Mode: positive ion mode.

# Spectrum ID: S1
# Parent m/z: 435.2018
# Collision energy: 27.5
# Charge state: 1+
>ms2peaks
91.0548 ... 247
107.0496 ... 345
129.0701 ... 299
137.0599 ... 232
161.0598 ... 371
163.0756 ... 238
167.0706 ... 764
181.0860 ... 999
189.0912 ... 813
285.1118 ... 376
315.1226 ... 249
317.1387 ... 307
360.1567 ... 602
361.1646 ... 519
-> Composition C23H31O8+; not identified further. Estimated probability 0.99.
Fragment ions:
m/z 361.1646 C20H25O6+ loss of C3H6O2
m/z 360.1567 C20H24O6+•
m/z 317.1387 C18H21O5+
m/z 315.1226 C18H19O5+
m/z 285.1118 C17H17O4+
m/z 189.0912 C12H13O2+
m/z 181.0860 C10H13O3+
m/z 167.0706 C9H11O3+
m/z 163.0756 C10H11O2+
m/z 161.0598 C10H9O2+
m/z 137.0599 C8H9O2+
m/z 129.0701 C10H9+
m/z 107.0496 C7H7O+
m/z 91.0548 C7H7+

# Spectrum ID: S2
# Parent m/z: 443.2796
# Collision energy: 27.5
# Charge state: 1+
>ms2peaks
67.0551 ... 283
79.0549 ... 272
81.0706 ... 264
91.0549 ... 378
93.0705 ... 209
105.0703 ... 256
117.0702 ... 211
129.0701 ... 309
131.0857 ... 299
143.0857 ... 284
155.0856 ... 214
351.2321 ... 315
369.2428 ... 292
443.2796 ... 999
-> Composition C27H39O5+; not identified further. Estimated probability 1.00.
Fragment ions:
m/z 443.2796 C27H39O5+ (precursor)
m/z 369.2428 C24H33O3+ loss of C3H6O2
m/z 351.2321 C24H31O2+ loss of C3H8O3
m/z 155.0856 C12H11+
m/z 143.0857 C11H11+
m/z 131.0857 C10H11+
m/z 129.0701 C10H9+
m/z 117.0702 C9H9+
m/z 105.0703 C8H9+
m/z 93.0705 C7H9+
m/z 91.0549 C7H7+
m/z 81.0706 C6H9+
m/z 79.0549 C6H7+
m/z 67.0551 C5H7+

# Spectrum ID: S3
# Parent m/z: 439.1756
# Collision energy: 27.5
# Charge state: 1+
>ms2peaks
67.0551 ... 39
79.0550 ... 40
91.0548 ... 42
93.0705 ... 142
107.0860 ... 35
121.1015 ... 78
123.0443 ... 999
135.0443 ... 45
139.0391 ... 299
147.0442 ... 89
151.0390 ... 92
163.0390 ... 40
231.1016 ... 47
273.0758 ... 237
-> Tentative composition C25H27O7+. Estimated probability 0.62.
Fragment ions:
m/z 273.0758 C15H13O5+
m/z 231.1016 C14H15O3+
m/z 163.0390 C9H7O3+
m/z 151.0390 C8H7O3+
m/z 147.0442 C9H7O2+
m/z 139.0391 C7H7O3+
m/z 135.0443 C8H7O2+
m/z 123.0443 C7H7O2+
m/z 121.1015 C9H13+
m/z 93.0705 C7H9+
m/z 91.0548 C7H7+
m/z 79.0550 C6H7+

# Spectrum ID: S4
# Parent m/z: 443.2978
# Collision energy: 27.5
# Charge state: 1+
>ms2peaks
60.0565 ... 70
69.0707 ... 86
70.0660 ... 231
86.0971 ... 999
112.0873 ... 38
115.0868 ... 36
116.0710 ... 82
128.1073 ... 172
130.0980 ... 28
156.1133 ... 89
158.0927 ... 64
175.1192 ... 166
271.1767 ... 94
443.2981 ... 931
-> C20H39N6O5+; most likely C20H38N6O5 as [M+H]+. No structure assigned. Estimated probability 0.99.
Chance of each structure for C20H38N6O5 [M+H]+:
Leupeptin acid, CC(=O)NC(CC(C)C)C(=O)NC(CC(C)C)C(=O)NC(CCCN=C(N)N)C(=O)O 0.30
none of these 0.70
Fragment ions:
m/z 443.2981 C20H39N6O5+ (precursor)
m/z 271.1767 C12H23N4O3+
m/z 175.1192 C6H15N4O2+
m/z 158.0927 C6H12N3O2+
m/z 156.1133 C7H14N3O+
m/z 128.1073 C7H14NO+
m/z 116.0710 C5H10NO2+
m/z 86.0971 C5H12N+
m/z 70.0660 C4H8N+
m/z 69.0707 C5H9+

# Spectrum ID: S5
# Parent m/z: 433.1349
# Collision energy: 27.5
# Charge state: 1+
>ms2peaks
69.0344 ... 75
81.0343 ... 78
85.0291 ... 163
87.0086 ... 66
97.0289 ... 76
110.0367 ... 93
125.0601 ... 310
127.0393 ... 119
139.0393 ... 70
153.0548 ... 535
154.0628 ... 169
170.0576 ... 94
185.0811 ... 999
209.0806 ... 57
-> C18H25O12+; most likely C18H24O12 as [M+H]+. No structure assigned. Estimated probability 0.98.
Fragment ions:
m/z 209.0806 C11H13O4+
m/z 185.0811 C9H13O4+
m/z 154.0628 C8H10O3+•
m/z 153.0548 C8H9O3+
m/z 139.0393 C7H7O3+
m/z 127.0393 C6H7O3+
m/z 125.0601 C7H9O2+
m/z 97.0289 C5H5O2+
m/z 87.0086 C3H3O3+
m/z 85.0291 C4H5O2+
m/z 81.0343 C5H5O+
m/z 69.0344 C4H5O+

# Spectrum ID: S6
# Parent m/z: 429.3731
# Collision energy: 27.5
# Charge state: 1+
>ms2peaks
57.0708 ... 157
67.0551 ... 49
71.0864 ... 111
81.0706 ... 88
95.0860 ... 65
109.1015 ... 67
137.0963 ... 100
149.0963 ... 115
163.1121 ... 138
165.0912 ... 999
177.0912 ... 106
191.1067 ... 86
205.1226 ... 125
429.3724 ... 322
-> Composition C29H49O2+; not identified further. Class: Prenol lipids. Estimated probability 0.99.
Fragment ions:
m/z 429.3724 C29H49O2+ (precursor)
m/z 205.1226 C13H17O2+
m/z 191.1067 C12H15O2+
m/z 177.0912 C11H13O2+
m/z 165.0912 C10H13O2+
m/z 163.1121 C11H15O+
m/z 149.0963 C10H13O+
m/z 137.0963 C9H13O+
m/z 109.1015 C8H13+
m/z 95.0860 C7H11+
m/z 81.0706 C6H9+
m/z 71.0864 C5H11+
m/z 67.0551 C5H7+
m/z 57.0708 C4H9+

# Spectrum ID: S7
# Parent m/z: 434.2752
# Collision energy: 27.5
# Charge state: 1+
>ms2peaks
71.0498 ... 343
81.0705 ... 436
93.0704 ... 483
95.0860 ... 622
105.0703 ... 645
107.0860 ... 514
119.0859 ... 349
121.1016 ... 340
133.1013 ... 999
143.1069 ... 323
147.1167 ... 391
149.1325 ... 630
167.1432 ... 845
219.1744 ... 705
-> C21H40NO8+; most likely C21H36O8 as [M+NH4]+. No structure assigned. Estimated probability 0.97.
Fragment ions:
m/z 219.1744 C15H23O+
m/z 167.1432 C11H19O+
m/z 149.1325 C11H17+
m/z 147.1167 C11H15+
m/z 143.1069 C8H15O2+
m/z 133.1013 C10H13+
m/z 121.1016 C9H13+
m/z 119.0859 C9H11+
m/z 107.0860 C8H11+
m/z 105.0703 C8H9+
m/z 95.0860 C7H11+
m/z 93.0704 C7H9+
m/z 81.0705 C6H9+
m/z 71.0498 C4H7O+

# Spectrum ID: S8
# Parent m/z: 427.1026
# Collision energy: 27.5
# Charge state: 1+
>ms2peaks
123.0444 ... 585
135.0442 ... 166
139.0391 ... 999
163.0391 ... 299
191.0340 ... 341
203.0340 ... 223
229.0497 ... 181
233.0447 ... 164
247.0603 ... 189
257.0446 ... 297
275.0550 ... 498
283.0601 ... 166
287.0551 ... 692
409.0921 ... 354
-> Composition C22H19O9+; not identified further. Estimated probability 1.00.
Fragment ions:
m/z 409.0921 C22H17O8+ loss of H2O
m/z 287.0551 C15H11O6+
m/z 283.0601 C16H11O5+
m/z 275.0550 C14H11O6+
m/z 257.0446 C14H9O5+
m/z 247.0603 C13H11O5+
m/z 233.0447 C12H9O5+
m/z 229.0497 C13H9O4+
m/z 203.0340 C11H7O4+
m/z 191.0340 C10H7O4+
m/z 163.0391 C9H7O3+
m/z 139.0391 C7H7O3+
m/z 135.0442 C8H7O2+
m/z 123.0444 C7H7O2+

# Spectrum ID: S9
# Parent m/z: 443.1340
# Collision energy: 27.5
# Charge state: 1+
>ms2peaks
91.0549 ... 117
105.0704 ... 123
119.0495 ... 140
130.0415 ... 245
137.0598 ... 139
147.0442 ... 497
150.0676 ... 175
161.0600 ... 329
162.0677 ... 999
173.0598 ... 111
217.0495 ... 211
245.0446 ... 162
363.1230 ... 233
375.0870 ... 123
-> Tentative composition C23H23O9+. Estimated probability 0.88.
Fragment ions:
m/z 375.0870 C22H15O6+ loss of CH8O3
m/z 363.1230 C22H19O5+ loss of CH4O4
m/z 245.0446 C13H9O5+
m/z 217.0495 C12H9O4+
m/z 173.0598 C11H9O2+
m/z 162.0677 C10H10O2+•
m/z 161.0600 C10H9O2+
m/z 150.0676 C9H10O2+•
m/z 147.0442 C9H7O2+
m/z 137.0598 C8H9O2+
m/z 130.0415 C9H6O+•
m/z 119.0495 C8H7O+
m/z 105.0704 C8H9+
m/z 91.0549 C7H7+

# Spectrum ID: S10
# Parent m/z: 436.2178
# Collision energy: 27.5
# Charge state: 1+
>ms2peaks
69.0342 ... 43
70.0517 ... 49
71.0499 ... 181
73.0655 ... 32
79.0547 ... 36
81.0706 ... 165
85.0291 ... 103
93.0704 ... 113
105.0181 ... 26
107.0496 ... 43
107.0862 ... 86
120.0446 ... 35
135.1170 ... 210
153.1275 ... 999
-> C19H34NO10+; most likely C19H30O10 as [M+NH4]+. No structure assigned. Estimated probability 0.99.
Fragment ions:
m/z 153.1275 C10H17O+
m/z 135.1170 C10H15+
m/z 107.0862 C8H11+
m/z 107.0496 C7H7O+
m/z 93.0704 C7H9+
m/z 85.0291 C4H5O2+
m/z 81.0706 C6H9+
m/z 71.0499 C4H7O+
m/z 69.0342 C4H5O+

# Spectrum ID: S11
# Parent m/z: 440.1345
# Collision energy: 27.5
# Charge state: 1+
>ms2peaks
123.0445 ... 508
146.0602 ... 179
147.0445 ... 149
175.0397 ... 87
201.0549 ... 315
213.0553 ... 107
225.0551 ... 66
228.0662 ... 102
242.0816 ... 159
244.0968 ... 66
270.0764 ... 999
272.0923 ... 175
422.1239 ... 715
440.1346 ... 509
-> Composition C23H22NO8+; not identified further. Estimated probability 0.99.
Fragment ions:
m/z 440.1346 C23H22NO8+ (precursor)
m/z 422.1239 C23H20NO7+ loss of H2O
m/z 272.0923 C15H14NO4+
m/z 270.0764 C15H12NO4+
m/z 244.0968 C14H14NO3+
m/z 242.0816 C14H12NO3+
m/z 228.0662 C13H10NO3+
m/z 225.0551 C14H9O3+
m/z 213.0553 C13H9O3+
m/z 201.0549 C12H9O3+
m/z 175.0397 C10H7O3+
m/z 147.0445 C9H7O2+
m/z 146.0602 C9H8NO+
m/z 123.0445 C7H7O2+

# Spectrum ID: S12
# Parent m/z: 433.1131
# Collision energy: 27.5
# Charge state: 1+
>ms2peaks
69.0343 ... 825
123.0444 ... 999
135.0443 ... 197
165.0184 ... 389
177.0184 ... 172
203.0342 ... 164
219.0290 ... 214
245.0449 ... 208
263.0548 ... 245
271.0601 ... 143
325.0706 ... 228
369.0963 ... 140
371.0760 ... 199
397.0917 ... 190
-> Composition C21H21O10+; not identified further. Class: Flavonoids. Estimated probability 1.00.
Fragment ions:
m/z 397.0917 C21H17O8+ loss of 2 H2O
m/z 371.0760 C19H15O8+ loss of C2H6O2
m/z 369.0963 C20H17O7+ loss of CH2O2 + H2O
m/z 325.0706 C18H13O6+
m/z 271.0601 C15H11O5+
m/z 263.0548 C13H11O6+
m/z 245.0449 C13H9O5+
m/z 219.0290 C11H7O5+
m/z 203.0342 C11H7O4+
m/z 177.0184 C9H5O4+
m/z 165.0184 C8H5O4+
m/z 135.0443 C8H7O2+
m/z 123.0444 C7H7O2+
m/z 69.0343 C4H5O+

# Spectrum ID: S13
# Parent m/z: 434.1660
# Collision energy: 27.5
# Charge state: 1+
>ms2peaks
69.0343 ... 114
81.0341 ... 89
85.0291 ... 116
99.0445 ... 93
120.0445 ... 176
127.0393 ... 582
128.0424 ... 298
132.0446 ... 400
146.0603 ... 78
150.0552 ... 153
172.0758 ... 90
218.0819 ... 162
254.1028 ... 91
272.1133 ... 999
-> C18H28NO11+; most likely C18H27NO11 as [M+H]+. No structure assigned. Estimated probability 0.99.
Chance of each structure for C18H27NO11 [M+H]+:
O=C(O)c1ccccc1NCC(O)C(OC1OC(CO)C(O)C(O)C1O)C(O)CO (in silico) 0.13
O=C(O)c1ccccc1NCC(O)C(O)C(O)COC1OC(CO)C(O)C(O)C1O (in silico) 0.05
none of these 0.82
Fragment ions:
m/z 272.1133 C12H18NO6+
m/z 254.1028 C12H16NO5+
m/z 218.0819 C12H12NO3+
m/z 172.0758 C11H10NO+
m/z 150.0552 C8H8NO2+
m/z 146.0603 C9H8NO+
m/z 132.0446 C8H6NO+
m/z 127.0393 C6H7O3+
m/z 120.0445 C7H6NO+
m/z 99.0445 C5H7O2+
m/z 85.0291 C4H5O2+
m/z 81.0341 C5H5O+
m/z 69.0343 C4H5O+

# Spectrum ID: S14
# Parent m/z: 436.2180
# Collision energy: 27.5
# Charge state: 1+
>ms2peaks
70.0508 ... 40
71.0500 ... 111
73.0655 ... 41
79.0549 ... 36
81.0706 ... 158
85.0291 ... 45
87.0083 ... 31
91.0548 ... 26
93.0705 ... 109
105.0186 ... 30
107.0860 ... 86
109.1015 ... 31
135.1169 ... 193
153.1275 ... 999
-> C19H34NO10+; most likely C19H30O10 as [M+NH4]+. No structure assigned. Estimated probability 1.00.
Fragment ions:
m/z 153.1275 C10H17O+
m/z 135.1169 C10H15+
m/z 107.0860 C8H11+
m/z 93.0705 C7H9+
m/z 85.0291 C4H5O2+
m/z 81.0706 C6H9+
m/z 73.0655 C4H9O+
m/z 71.0500 C4H7O+

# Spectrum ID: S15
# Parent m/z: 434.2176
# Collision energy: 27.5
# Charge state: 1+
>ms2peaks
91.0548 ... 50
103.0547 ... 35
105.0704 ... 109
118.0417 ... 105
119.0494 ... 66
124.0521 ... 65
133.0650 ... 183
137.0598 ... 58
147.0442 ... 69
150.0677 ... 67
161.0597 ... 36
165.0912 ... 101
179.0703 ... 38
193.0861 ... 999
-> C23H32NO7+; most likely C23H28O7 as [M+NH4]+. No structure assigned. Estimated probability 0.99.
Chance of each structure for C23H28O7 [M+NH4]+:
C=CCc1cc(OC)c(OC(C)C(OC(C)=O)c2ccc(O)c(OC)c2)c(OC)c1 0.18
none of these 0.82
Fragment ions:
m/z 193.0861 C11H13O3+
m/z 165.0912 C10H13O2+
m/z 147.0442 C9H7O2+
m/z 137.0598 C8H9O2+
m/z 133.0650 C9H9O+
m/z 119.0494 C8H7O+
m/z 118.0417 C8H6O+•
m/z 105.0704 C8H9+
m/z 91.0548 C7H7+

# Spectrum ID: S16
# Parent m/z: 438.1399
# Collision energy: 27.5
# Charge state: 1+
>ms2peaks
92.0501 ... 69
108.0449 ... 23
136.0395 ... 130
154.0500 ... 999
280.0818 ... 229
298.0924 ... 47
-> Composition C20H24NO10+; not identified further. Estimated probability 0.98.
Fragment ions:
m/z 298.0924 C13H16NO7+
m/z 280.0818 C13H14NO6+
m/z 154.0500 C7H8NO3+
m/z 136.0395 C7H6NO2+
m/z 92.0501 C6H6N+

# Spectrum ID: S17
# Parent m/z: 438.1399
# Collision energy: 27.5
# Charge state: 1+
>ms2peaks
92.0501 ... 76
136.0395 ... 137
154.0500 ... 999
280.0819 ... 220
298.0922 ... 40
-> Composition C20H24NO10+; not identified further. Estimated probability 0.98.
Fragment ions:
m/z 298.0922 C13H16NO7+
m/z 280.0819 C13H14NO6+
m/z 154.0500 C7H8NO3+
m/z 136.0395 C7H6NO2+
m/z 92.0501 C6H6N+

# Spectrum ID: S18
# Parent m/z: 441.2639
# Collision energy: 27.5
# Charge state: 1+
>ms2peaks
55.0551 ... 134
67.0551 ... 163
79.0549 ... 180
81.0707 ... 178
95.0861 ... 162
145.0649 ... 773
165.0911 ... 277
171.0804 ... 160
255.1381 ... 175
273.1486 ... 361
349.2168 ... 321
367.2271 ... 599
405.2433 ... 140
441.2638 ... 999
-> Composition C27H37O5+; not identified further. Estimated probability 0.93.
Fragment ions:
m/z 441.2638 C27H37O5+ (precursor)
m/z 405.2433 C27H33O3+ loss of 2 H2O
m/z 367.2271 C24H31O3+ loss of C3H6O2
m/z 349.2168 C24H29O2+ loss of C3H8O3
m/z 273.1486 C17H21O3+
m/z 255.1381 C17H19O2+
m/z 171.0804 C12H11O+
m/z 165.0911 C10H13O2+
m/z 145.0649 C10H9O+
m/z 95.0861 C7H11+
m/z 81.0707 C6H9+
m/z 79.0549 C6H7+
m/z 67.0551 C5H7+
m/z 55.0551 C4H7+

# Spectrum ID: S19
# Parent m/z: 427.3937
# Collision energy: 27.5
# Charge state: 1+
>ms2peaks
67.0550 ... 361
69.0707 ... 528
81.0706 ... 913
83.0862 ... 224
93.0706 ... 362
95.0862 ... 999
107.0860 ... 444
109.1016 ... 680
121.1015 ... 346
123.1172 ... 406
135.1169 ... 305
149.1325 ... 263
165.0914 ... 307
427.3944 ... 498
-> C30H51O+; most likely C30H50O as [M+H]+. No structure assigned. Class: Prenol lipids. Estimated probability 0.94.
Chance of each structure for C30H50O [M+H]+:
Friedelin, CC1C(=O)CCC2C1(C)CCC1C2(C)CCC2(C)C3CC(C)(C)CCC3(C)CCC12C 0.48
Germanicol, CC1(C)C=C2C3CCC4C5(C)CCC(O)C(C)(C)C5CCC4(C)C3(C)CCC2(C)CC1 0.08
CC1C(=O)CCC2C1(C)CCC1(C)C3(C)CCC4(C)CCC(C)(C)CC4C3CCC21C 0.05
CC1CC(C)(C)CC2C1CCC1(C)C3CCC4(C)C(C)C(=O)CCC4C3(C)CCC21C 0.03
none of these 0.36
Fragment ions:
m/z 427.3944 C30H51O+ (precursor)
m/z 149.1325 C11H17+
m/z 135.1169 C10H15+
m/z 123.1172 C9H15+
m/z 121.1015 C9H13+
m/z 109.1016 C8H13+
m/z 107.0860 C8H11+
m/z 95.0862 C7H11+
m/z 93.0706 C7H9+
m/z 83.0862 C6H11+
m/z 81.0706 C6H9+
m/z 69.0707 C5H9+
m/z 67.0550 C5H7+

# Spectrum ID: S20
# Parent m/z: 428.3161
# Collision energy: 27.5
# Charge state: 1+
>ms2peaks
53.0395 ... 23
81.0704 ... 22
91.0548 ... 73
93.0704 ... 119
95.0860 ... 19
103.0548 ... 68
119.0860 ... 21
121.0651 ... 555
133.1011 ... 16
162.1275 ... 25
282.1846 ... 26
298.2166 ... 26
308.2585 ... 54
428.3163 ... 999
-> Level 3: related to FA 20:4 amide of 4-aminobenzoic acid, with +H4 (+4.0313 Da). Formula C27H41NO3, [M+H]+. Most simply four more hydrogens, position undetermined. Treat the relationship as a lead only.
Fragment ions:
m/z 428.3163 C27H42NO3+ (precursor)
m/z 133.1011 C10H13+
m/z 121.0651 C8H9O+
m/z 119.0860 C9H11+
m/z 103.0548 C8H7+
m/z 95.0860 C7H11+
m/z 93.0704 C7H9+
m/z 91.0548 C7H7+
m/z 81.0704 C6H9+

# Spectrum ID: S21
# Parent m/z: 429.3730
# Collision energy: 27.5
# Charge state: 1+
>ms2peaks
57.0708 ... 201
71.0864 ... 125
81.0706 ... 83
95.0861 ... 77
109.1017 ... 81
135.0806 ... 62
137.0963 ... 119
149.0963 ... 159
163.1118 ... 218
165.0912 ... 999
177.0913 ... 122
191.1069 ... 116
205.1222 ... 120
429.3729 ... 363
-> Composition C29H49O2+; not identified further. Class: Prenol lipids. Estimated probability 0.98.
Fragment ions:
m/z 429.3729 C29H49O2+ (precursor)
m/z 205.1222 C13H17O2+
m/z 191.1069 C12H15O2+
m/z 177.0913 C11H13O2+
m/z 165.0912 C10H13O2+
m/z 163.1118 C11H15O+
m/z 149.0963 C10H13O+
m/z 137.0963 C9H13O+
m/z 135.0806 C9H11O+
m/z 109.1017 C8H13+
m/z 95.0861 C7H11+
m/z 81.0706 C6H9+
m/z 71.0864 C5H11+
m/z 57.0708 C4H9+

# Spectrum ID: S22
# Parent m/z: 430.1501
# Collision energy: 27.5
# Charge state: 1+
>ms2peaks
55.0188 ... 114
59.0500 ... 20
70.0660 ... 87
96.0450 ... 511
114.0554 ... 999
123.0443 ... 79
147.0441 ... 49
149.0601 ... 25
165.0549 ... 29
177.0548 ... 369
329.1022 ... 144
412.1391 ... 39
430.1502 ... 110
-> C22H24NO8+; most likely C22H23NO8 as [M+H]+. No structure assigned. Estimated probability 0.84.
Fragment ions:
m/z 430.1502 C22H24NO8+ (precursor)
m/z 329.1022 C18H17O6+
m/z 177.0548 C10H9O3+
m/z 147.0441 C9H7O2+
m/z 123.0443 C7H7O2+
m/z 114.0554 C5H8NO2+
m/z 96.0450 C5H6NO+
m/z 70.0660 C4H8N+
m/z 55.0188 C3H3O+

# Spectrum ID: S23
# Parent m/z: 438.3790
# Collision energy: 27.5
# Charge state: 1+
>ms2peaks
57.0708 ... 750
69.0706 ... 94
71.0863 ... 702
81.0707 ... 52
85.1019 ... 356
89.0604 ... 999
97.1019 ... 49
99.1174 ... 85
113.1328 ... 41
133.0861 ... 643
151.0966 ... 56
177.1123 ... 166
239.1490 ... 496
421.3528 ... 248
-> C23H52NO6+; most likely C23H48O6 as [M+NH4]+. No structure assigned. Class: Organooxygen compounds. Estimated probability 0.99.
Chance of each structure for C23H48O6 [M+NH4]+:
2-[2-[2-[2-(2-tridecoxyethoxy)ethoxy]ethoxy]ethoxy]ethanol, CCCCCCCCCCCCCOCCOCCOCCOCCOCCO 0.30
none of these 0.70
Fragment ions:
m/z 421.3528 C23H49O6+ loss of NH3
m/z 239.1490 C10H23O6+
m/z 151.0966 C6H15O4+
m/z 113.1328 C8H17+
m/z 99.1174 C7H15+
m/z 97.1019 C7H13+
m/z 85.1019 C6H13+
m/z 81.0707 C6H9+
m/z 71.0863 C5H11+
m/z 69.0706 C5H9+
m/z 57.0708 C4H9+

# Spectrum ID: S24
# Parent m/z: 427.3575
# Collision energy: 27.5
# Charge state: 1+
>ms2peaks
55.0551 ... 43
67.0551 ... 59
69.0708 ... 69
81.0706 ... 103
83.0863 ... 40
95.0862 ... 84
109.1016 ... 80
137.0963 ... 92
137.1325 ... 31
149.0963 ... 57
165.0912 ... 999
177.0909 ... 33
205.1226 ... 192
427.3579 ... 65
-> Composition C29H47O2+; not identified further. Class: Prenol lipids. Estimated probability 1.00.
Chance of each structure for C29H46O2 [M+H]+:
CC(C)=CCCC(C)=CCCC(C)CCCC1(C)CCc2c(C)c(O)c(C)c(C)c2O1 0.46
CC(C)=CCCC(C)=CCCC(C)=CCCC(C)CCc1c(C)c(O)c(C)c(C)c1O 0.06
none of these 0.48
Fragment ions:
m/z 427.3579 C29H47O2+ (precursor)
m/z 205.1226 C13H17O2+
m/z 165.0912 C10H13O2+
m/z 149.0963 C10H13O+
m/z 137.0963 C9H13O+
m/z 109.1016 C8H13+
m/z 95.0862 C7H11+
m/z 83.0863 C6H11+
m/z 81.0706 C6H9+
m/z 69.0708 C5H9+
m/z 67.0551 C5H7+
m/z 55.0551 C4H7+

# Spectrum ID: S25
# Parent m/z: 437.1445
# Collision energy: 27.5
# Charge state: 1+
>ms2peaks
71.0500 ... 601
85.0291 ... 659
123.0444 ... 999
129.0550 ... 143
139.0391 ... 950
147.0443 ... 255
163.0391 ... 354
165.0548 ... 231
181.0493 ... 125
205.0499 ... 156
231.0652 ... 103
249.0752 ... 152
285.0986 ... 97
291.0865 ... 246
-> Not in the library, but it fragments like Astilbin (CC1OC(OC2C(=O)c3c(O)cc(O)cc3OC2c2ccc(O)c(O)c2)C(O)C(O)C1O) offset by -13.9793 = +H2 -O. Formula C21H24O10, [M+H]+. The scaffold is a hypothesis.
Fragment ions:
m/z 291.0865 C15H15O6+
m/z 249.0752 C13H13O5+
m/z 231.0652 C13H11O4+
m/z 205.0499 C11H9O4+
m/z 181.0493 C9H9O4+
m/z 165.0548 C9H9O3+
m/z 163.0391 C9H7O3+
m/z 147.0443 C9H7O2+
m/z 139.0391 C7H7O3+
m/z 129.0550 C6H9O3+
m/z 123.0444 C7H7O2+
m/z 85.0291 C4H5O2+
m/z 71.0500 C4H7O+

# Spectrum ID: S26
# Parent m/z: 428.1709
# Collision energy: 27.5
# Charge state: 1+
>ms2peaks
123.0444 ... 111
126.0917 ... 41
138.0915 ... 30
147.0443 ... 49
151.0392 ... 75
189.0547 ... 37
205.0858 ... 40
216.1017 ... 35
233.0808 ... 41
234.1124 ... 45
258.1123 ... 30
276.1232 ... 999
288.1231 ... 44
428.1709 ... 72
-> Tentative composition C23H26NO7+. Estimated probability 0.68.
Fragment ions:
m/z 428.1709 C23H26NO7+ (precursor)
m/z 288.1231 C16H18NO4+
m/z 276.1232 C15H18NO4+
m/z 234.1124 C13H16NO3+
m/z 233.0808 C13H13O4+
m/z 205.0858 C12H13O3+
m/z 151.0392 C8H7O3+
m/z 147.0443 C9H7O2+
m/z 126.0917 C7H12NO+
m/z 123.0444 C7H7O2+

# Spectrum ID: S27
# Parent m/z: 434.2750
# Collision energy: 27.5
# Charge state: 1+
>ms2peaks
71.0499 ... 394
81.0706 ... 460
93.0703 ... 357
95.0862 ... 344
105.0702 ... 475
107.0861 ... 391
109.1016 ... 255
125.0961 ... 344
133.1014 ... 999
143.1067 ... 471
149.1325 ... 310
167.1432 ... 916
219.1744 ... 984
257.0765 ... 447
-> C21H40NO8+; most likely C21H36O8 as [M+NH4]+. No structure assigned. Estimated probability 0.98.
Fragment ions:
m/z 219.1744 C15H23O+
m/z 167.1432 C11H19O+
m/z 149.1325 C11H17+
m/z 143.1067 C8H15O2+
m/z 133.1014 C10H13+
m/z 125.0961 C8H13O+
m/z 109.1016 C8H13+
m/z 107.0861 C8H11+
m/z 105.0702 C8H9+
m/z 95.0862 C7H11+
m/z 93.0703 C7H9+
m/z 81.0706 C6H9+
m/z 71.0499 C4H7O+

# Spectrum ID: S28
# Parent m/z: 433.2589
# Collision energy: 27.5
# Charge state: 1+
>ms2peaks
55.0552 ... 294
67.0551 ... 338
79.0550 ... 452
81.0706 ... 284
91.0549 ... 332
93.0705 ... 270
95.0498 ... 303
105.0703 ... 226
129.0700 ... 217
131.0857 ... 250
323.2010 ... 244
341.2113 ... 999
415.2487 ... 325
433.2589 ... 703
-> Composition C25H37O6+; not identified further. Estimated probability 1.00.
Fragment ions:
m/z 433.2589 C25H37O6+ (precursor)
m/z 415.2487 C25H35O5+ loss of H2O
m/z 341.2113 C22H29O3+ loss of C3H8O3
m/z 323.2010 C22H27O2+
m/z 131.0857 C10H11+
m/z 129.0700 C10H9+
m/z 105.0703 C8H9+
m/z 95.0498 C6H7O+
m/z 93.0705 C7H9+
m/z 91.0549 C7H7+
m/z 81.0706 C6H9+
m/z 79.0550 C6H7+
m/z 67.0551 C5H7+
m/z 55.0552 C4H7+

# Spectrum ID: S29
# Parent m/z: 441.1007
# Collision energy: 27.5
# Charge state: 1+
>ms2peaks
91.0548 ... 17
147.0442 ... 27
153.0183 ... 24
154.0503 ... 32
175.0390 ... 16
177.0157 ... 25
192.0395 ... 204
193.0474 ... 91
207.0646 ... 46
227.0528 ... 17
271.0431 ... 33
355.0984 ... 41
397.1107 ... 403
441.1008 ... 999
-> C17H22NaO12+; most likely C17H22O12 as [M+Na]+. No structure assigned. Class: Organooxygen compounds. Estimated probability 0.96.
Chance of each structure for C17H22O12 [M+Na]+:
COc1cc(O)cc(OC)c1OC1OC(COC(=O)CC(=O)O)C(O)C(O)C1O (in silico) 0.13
COc1cc(OC2OC(COC(=O)CC(=O)O)C(O)C(O)C2O)cc(OC)c1O (in silico) 0.11
none of these 0.76
Fragment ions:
m/z 441.1008 C17H22NaO12+ (precursor)
m/z 397.1107 C16H22NaO10+ loss of CO2
m/z 271.0431 C9H12NaO8+
m/z 227.0528 C8H12NaO6+
m/z 207.0646 C11H11O4+
m/z 193.0474 C8H10NaO4+
m/z 192.0395 C8H9NaO4+•
m/z 177.0157 C7H6NaO4+
m/z 153.0183 C7H5O4+
m/z 147.0442 C9H7O2+
m/z 91.0548 C7H7+

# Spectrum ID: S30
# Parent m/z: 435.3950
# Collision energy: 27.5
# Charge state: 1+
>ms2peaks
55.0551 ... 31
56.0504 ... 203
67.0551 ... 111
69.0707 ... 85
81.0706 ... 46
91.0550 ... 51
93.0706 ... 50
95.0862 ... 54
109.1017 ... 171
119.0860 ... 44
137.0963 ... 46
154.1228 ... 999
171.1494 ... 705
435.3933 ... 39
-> Composition C27H51N2O2+; not identified further. Estimated probability 1.00.
Fragment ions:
m/z 435.3933 C27H51N2O2+ (precursor)
m/z 171.1494 C9H19N2O+
m/z 154.1228 C9H16NO+
m/z 137.0963 C9H13O+
m/z 119.0860 C9H11+
m/z 109.1017 C8H13+
m/z 95.0862 C7H11+
m/z 93.0706 C7H9+
m/z 91.0550 C7H7+
m/z 81.0706 C6H9+
m/z 69.0707 C5H9+
m/z 67.0551 C5H7+
m/z 56.0504 C3H6N+

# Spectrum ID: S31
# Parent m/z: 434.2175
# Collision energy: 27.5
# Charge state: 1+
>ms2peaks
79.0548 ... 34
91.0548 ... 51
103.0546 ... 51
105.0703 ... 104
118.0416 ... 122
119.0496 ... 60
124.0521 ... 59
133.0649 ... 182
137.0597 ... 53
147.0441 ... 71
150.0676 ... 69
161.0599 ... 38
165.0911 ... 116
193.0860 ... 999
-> C23H32NO7+; most likely C23H28O7 as [M+NH4]+. No structure assigned. Estimated probability 1.00.
Chance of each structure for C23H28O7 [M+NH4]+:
C=CCc1cc(OC)c(OC(C)C(OC(C)=O)c2ccc(O)c(OC)c2)c(OC)c1 0.18
none of these 0.82
Fragment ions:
m/z 193.0860 C11H13O3+
m/z 165.0911 C10H13O2+
m/z 147.0441 C9H7O2+
m/z 137.0597 C8H9O2+
m/z 133.0649 C9H9O+
m/z 119.0496 C8H7O+
m/z 118.0416 C8H6O+•
m/z 105.0703 C8H9+
m/z 103.0546 C8H7+
m/z 91.0548 C7H7+

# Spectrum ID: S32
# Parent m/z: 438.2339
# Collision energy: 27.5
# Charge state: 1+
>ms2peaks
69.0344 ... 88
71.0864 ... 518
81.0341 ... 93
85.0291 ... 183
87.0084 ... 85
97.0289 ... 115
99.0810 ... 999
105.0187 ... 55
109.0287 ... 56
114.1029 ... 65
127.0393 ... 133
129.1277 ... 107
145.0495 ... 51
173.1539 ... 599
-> C19H36NO10+; most likely C19H32O10 as [M+NH4]+. No structure assigned. Estimated probability 0.97.
Fragment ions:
m/z 173.1539 C10H21O2+
m/z 145.0495 C6H9O4+
m/z 129.1277 C8H17O+
m/z 127.0393 C6H7O3+
m/z 109.0287 C6H5O2+
m/z 105.0187 C3H5O4+
m/z 99.0810 C6H11O+
m/z 97.0289 C5H5O2+
m/z 87.0084 C3H3O3+
m/z 85.0291 C4H5O2+
m/z 81.0341 C5H5O+
m/z 71.0864 C5H11+
m/z 69.0344 C4H5O+

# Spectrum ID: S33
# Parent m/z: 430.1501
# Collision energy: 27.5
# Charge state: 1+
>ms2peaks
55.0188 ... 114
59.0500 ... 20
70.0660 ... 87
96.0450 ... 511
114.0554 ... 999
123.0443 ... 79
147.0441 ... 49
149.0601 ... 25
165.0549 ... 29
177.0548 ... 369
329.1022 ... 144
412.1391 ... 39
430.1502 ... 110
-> C22H24NO8+; most likely C22H23NO8 as [M+H]+. No structure assigned. Estimated probability 0.84.
Fragment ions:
m/z 430.1502 C22H24NO8+ (precursor)
m/z 329.1022 C18H17O6+
m/z 177.0548 C10H9O3+
m/z 147.0441 C9H7O2+
m/z 123.0443 C7H7O2+
m/z 114.0554 C5H8NO2+
m/z 96.0450 C5H6NO+
m/z 70.0660 C4H8N+
m/z 55.0188 C3H3O+

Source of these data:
Source given for the study: Saraca dives
MS platform: Q Exactive
Title: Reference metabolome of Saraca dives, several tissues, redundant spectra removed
